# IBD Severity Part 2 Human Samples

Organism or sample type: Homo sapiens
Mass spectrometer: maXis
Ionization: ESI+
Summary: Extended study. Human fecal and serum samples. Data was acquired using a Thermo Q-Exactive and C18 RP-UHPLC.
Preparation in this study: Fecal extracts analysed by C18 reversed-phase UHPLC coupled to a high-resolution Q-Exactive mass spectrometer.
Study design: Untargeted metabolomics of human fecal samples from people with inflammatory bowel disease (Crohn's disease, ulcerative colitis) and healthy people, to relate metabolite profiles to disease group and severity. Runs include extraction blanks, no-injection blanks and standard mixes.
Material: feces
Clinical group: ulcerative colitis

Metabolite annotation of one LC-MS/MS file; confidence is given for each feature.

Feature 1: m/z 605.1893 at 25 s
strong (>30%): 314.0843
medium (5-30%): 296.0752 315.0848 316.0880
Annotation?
Ion formula C22H34N2NaO16+; adduct and structure open. Confidence 0.96.
Ranked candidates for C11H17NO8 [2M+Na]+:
5-N-Acetyl-2-deoxy-2,3-didehydro-neuraminic acid, CC(=O)NC1C(O)C=C(C(=O)O)OC1C(O)C(O)CO 23%
O=C(O)C1CCC(=O)N1CC1(O)OCC(O)C(O)C1O 4%
not listed 73%

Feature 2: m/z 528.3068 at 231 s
strong (>30%): 412.3224 [C24H46NO2S+] 413.3276 430.3285 [C27H44NO3+ (loss of H2O4S)] 510.2858 [C27H44NO6S+ (loss of H2O)]
medium (5-30%): 100.0779 128.0708 [C6H10NO2+] 255.2089 [C19H27+] 431.3347 511.2896 512.2923
Best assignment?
Ion C27H46NO7S+, likely [M+H]+ of C27H45NO7S; structure open. Likely class: Steroids and steroid derivatives. Confidence 0.95.

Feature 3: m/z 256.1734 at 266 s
strong (>30%): 152.0620 165.0702 167.0853 [C13H11+ (loss of C4H11NO)]
medium (5-30%): 166.0765 168.0879
weak (<5%): 128.0599 151.0542 153.0669 169.0686 179.0614
Annotation?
Ion formula C17H22NO+; adduct and structure open. Likely class: Benzene and substituted derivatives. Confidence 1.00.

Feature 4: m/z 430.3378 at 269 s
strong (>30%): 128.0706 [C6H10NO2+]
medium (5-30%): 100.0746 [C5H10NO+] 107.0857 [C8H11+] 129.0724 140.1064 [C8H14NO+] 156.1015 [C8H14NO2+] 161.1319 [C12H17+] 255.2129 273.2205 [C19H29O+] 412.3153 [C27H42NO2+ (loss of H2O)]
Annotation?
Ion C27H44NO3+, likely [M+H]+ of C27H43NO3; structure open. Confidence 0.90.

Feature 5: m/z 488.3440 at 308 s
strong (>30%): 161.1321 [C12H17+] 271.2054 [C19H27O+] 381.2781 [C26H37O2+] 410.3055 [C27H40NO2+ (loss of C2H6O3)] 428.3160 [C27H42NO3+ (loss of C2H4O2)] 429.3191
medium (5-30%): 121.0650 [C8H9O+] 272.2086 382.2847 411.3096
What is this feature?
Ion C29H46NO5+, likely [M+H]+ of C29H45NO5; structure open. Likely class: Steroids and steroid derivatives. Confidence 0.95.
